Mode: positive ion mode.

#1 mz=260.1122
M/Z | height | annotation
242.102 | 999 | C11H16NO5+
260.112 | 907 | C11H18NO6+ (precursor)
128.070 | 560 | C6H10NO2+
214.107 | 427 | C10H16NO4+
232.118 | 370 | C10H18NO5+
116.070 | 279 | C5H10NO2+
100.076 | 126 | C5H10NO+
196.096 | 112 | C10H14NO3+
97.028 | 90 | C5H5O2+
84.081 | 57 | C5H10N+
81.034 | 53 | C5H5O+
127.039 | 47 | C6H7O3+
112.075 | 45 | C6H10NO+
198.112 | 35 | 
154.086 | 34 | 
142.086 | 33 | 
180.102 | 32 | 
99.044 | 29 | 
166.086 | 29 | 
111.044 | 24 | 
85.028 | 24 | 
224.092 | 24 | 
Best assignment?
The ion is C11H18NO6+. Class: Carboxylic acids and derivatives. RT = 19 s

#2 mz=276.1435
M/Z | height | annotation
240.123 | 999 | C12H18NO4+
258.133 | 465 | C12H20NO5+
184.096 | 149 | C9H14NO3+
144.102 | 126 | C7H14NO2+
212.091 | 117 | C10H14NO4+
276.143 | 108 | C12H22NO6+ (precursor)
202.107 | 57 | C9H16NO4+
222.112 | 56 | C12H16NO3+
230.138 | 52 | C11H20NO4+
156.102 | 47 | C8H14NO2+
166.086 | 42 | C9H12NO2+
81.034 | 37 | 
86.096 | 29 | 
112.075 | 28 | 
212.126 | 26 | 
194.081 | 25 | 
142.086 | 25 | 
Annotation?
The ion is C12H22NO6+. RT = 25 s

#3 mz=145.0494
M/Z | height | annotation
85.028 | 999 | C4H5O2+
97.028 | 250 | C5H5O2+
99.044 | 187 | C5H7O2+
127.039 | 117 | C6H7O3+
81.034 | 84 | C5H5O+
117.074 | 81 | 
109.028 | 61 | C6H5O2+
145.050 | 54 | C6H9O4+ (precursor)
84.015 | 47 | 
92.031 | 41 | 
116.070 | 34 | 
93.020 | 22 | 
Which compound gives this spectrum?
The ion is C6H9O4+. May be an in-source fragment. RT = 23 s

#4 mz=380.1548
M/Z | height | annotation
230.102 | 999 | C10H16NO5+
212.091 | 428 | C10H14NO4+
202.107 | 334 | C9H16NO4+
248.112 | 247 | C10H18NO6+
128.070 | 220 | C6H10NO2+
344.133 | 154 | C15H22NO8+
116.070 | 126 | C5H10NO2+
184.096 | 105 | C9H14NO3+
362.144 | 102 | C15H24NO9+
380.154 | 81 | C15H26NO10+ (precursor)
270.096 | 55 | C12H16NO6+
85.028 | 52 | C4H5O2+
115.039 | 45 | C5H7O3+
100.076 | 33 | 
334.149 | 33 | 
242.102 | 31 | 
81.034 | 25 | 
133.049 | 25 | 
150.091 | 24 | 
142.086 | 22 | 
194.081 | 21 | 
112.076 | 21 | 
What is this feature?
The ion is C15H26NO10+. RT = 22 s

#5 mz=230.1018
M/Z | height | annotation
212.091 | 999 | C10H14NO4+
230.102 | 884 | C10H16NO5+ (precursor)
202.107 | 494 | C9H16NO4+
184.097 | 470 | C9H14NO3+
128.070 | 161 | C6H10NO2+
126.091 | 111 | C7H12NO+
81.034 | 106 | C5H5O+
116.070 | 90 | C5H10NO2+
100.076 | 85 | C5H10NO+
194.081 | 76 | C10H12NO3+
166.086 | 68 | C9H12NO2+
150.091 | 66 | C9H12NO+
142.086 | 63 | C7H12NO2+
168.102 | 53 | C9H14NO2+
170.081 | 42 | C8H12NO3+
143.090 | 31 | 
124.076 | 28 | 
112.076 | 27 | 
97.028 | 27 | 
84.081 | 25 | 
148.075 | 24 | 
85.028 | 22 | 
Which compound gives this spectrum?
The ion is C10H16NO5+. Possibly an in-source product of scan 4. RT = 21 s

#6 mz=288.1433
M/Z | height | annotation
270.133 | 999 | C13H20NO5+
288.143 | 516 | C13H22NO6+ (precursor)
144.102 | 313 | C7H14NO2+
156.102 | 225 | C8H14NO2+
214.107 | 208 | C10H16NO4+
242.102 | 144 | C11H16NO5+
196.096 | 85 | C10H14NO3+
97.028 | 69 | C5H5O2+
81.034 | 64 | C5H5O+
128.107 | 64 | C7H14NO+
198.112 | 46 | C10H16NO3+
127.039 | 46 | C6H7O3+
84.081 | 44 | C5H10N+
128.070 | 42 | C6H10NO2+
99.044 | 37 | 
252.123 | 34 | 
173.128 | 34 | 
226.107 | 32 | 
85.028 | 29 | 
116.070 | 28 | 
142.086 | 27 | 
114.091 | 26 | 
Which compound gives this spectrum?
The ion is C13H22NO6+. RT = 25 s

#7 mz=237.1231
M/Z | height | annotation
237.123 | 999 | C12H17N2O3+ (precursor)
122.060 | 520 | C7H8NO+
124.076 | 116 | C7H10NO+
96.081 | 50 | C6H10N+
146.060 | 26 | C9H8NO+
94.065 | 19 | 
193.134 | 12 | 
85.029 | 11 | 
Which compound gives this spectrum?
Likely formula C12H16N2O3 ([M+H]+, ion C12H17N2O3+). RT = 29 s.
Possible structures for C12H16N2O3 [M+H]+ (probability): COc1ccc(CN2CCCC2C(=O)O)cn1, p=7%; CN1C=CC=C(C(=O)N2CCCC2C(=O)O)C1 (in silico), p=3%; none of these, p=90%

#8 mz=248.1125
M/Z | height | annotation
230.102 | 999 | C10H16NO5+
212.091 | 750 | C10H14NO4+
202.107 | 453 | C9H16NO4+
184.097 | 202 | C9H14NO3+
128.070 | 113 | C6H10NO2+
116.070 | 99 | C5H10NO2+
248.112 | 81 | C10H18NO6+ (precursor)
81.034 | 45 | C5H5O+
142.086 | 36 | 
150.091 | 36 | 
166.086 | 34 | 
112.075 | 33 | 
194.081 | 30 | 
168.102 | 28 | 
Identity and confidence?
The ion is C10H18NO6+. May be an in-source fragment of scan 4. RT = 24 s

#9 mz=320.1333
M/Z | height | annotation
284.112 | 999 | C13H18NO6+
302.122 | 237 | C13H20NO7+
320.133 | 160 | C13H22NO8+ (precursor)
274.128 | 141 | C12H20NO6+
246.097 | 107 | C10H16NO6+
228.086 | 82 | C10H14NO5+
256.081 | 77 | C11H14NO6+
238.107 | 77 | C12H16NO4+
222.112 | 76 | C12H16NO3+
112.075 | 72 | C6H10NO+
116.070 | 71 | C5H10NO2+
128.070 | 65 | C6H10NO2+
144.102 | 64 | C7H14NO2+
81.033 | 54 | C5H5O+
142.086 | 50 | C7H12NO2+
256.117 | 41 | C12H18NO5+
210.076 | 38 | 
194.081 | 28 | 
266.102 | 28 | 
186.112 | 27 | 
156.102 | 25 | 
Best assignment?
The ion is C13H22NO8+. Class: Carboxylic acids and derivatives. RT = 21 s

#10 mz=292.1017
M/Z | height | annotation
256.081 | 999 | C11H14NO6+
246.097 | 485 | C10H16NO6+
274.091 | 428 | C11H16NO7+
292.102 | 228 | C11H18NO8+ (precursor)
228.086 | 152 | C10H14NO5+
116.070 | 84 | C5H10NO2+
112.075 | 75 | C6H10NO+
142.086 | 70 | C7H12NO2+
210.076 | 67 | C10H12NO4+
128.070 | 64 | C6H10NO2+
158.081 | 54 | C7H12NO3+
81.033 | 52 | C5H5O+
194.081 | 49 | C10H12NO3+
97.028 | 28 | 
238.070 | 22 | 
What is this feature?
The ion is C11H18NO8+. RT = 19 s

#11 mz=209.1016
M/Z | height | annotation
99.044 | 999 | C5H7O2+
117.054 | 887 | C5H9O3+
127.075 | 289 | C7H11O2+
85.028 | 257 | C4H5O2+
147.063 | 248 | 
127.039 | 227 | C6H7O3+
83.049 | 123 | C5H7O+
145.086 | 107 | C7H13O3+
145.049 | 73 | C6H9O4+
97.028 | 63 | C5H5O2+
81.034 | 53 | C5H5O+
109.028 | 53 | C6H5O2+
133.049 | 48 | C5H9O4+
191.092 | 46 | C8H15O5+
89.023 | 46 | C3H5O3+
155.070 | 35 | 
87.044 | 34 | 
146.060 | 34 | 
91.039 | 31 | 
93.070 | 28 | 
89.060 | 23 | 
Best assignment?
Likely formula C8H16O6 ([M+H]+, ion C8H17O6+). RT = 28 s.
Possible structures for C8H16O6 [M+H]+ (probability): CCOC(=O)C(O)C(O)C(O)C(C)O (in silico), p=14%; none of these, p=86%

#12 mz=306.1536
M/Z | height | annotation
270.133 | 999 | C13H20NO5+
288.143 | 679 | C13H22NO6+
144.102 | 318 | C7H14NO2+
156.102 | 193 | C8H14NO2+
214.107 | 160 | C10H16NO4+
270.097 | 138 | 
242.102 | 125 | C11H16NO5+
288.108 | 110 | 
260.112 | 93 | C11H18NO6+
196.096 | 66 | C10H14NO3+
306.153 | 60 | C13H24NO7+ (precursor)
128.107 | 44 | C7H14NO+
81.034 | 38 | 
112.075 | 33 | 
252.123 | 32 | 
111.044 | 29 | 
226.107 | 28 | 
84.081 | 27 | 
128.070 | 26 | 
142.086 | 26 | 
127.039 | 25 | 
97.028 | 25 | 
Which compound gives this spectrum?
Likely formula C13H23NO7 ([M+H]+, ion C13H24NO7+). Class: Carboxylic acids and derivatives. RT = 20 s.
Possible structures for C13H23NO7 [M+H]+ (probability): CCOC(=O)C1CCCN1CC(=O)C(O)C(O)C(O)CO (in silico), p=15%; CCOC(=O)C1CCCN1CC1(O)OC(CO)C(O)C1O (in silico), p=3%; CCOC(=O)C1CCCN1CC1(O)OCC(O)C(O)C1O (in silico), p=3%; none of these, p=79%

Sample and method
MS platform: Q Exactive
Extract: methanol-water (1:1)
Method: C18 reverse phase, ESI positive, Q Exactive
Run type: standard
Material: wine stain extract
Project: phase2 1000 teeth
Keywords: Teeth, Stains
MassIVE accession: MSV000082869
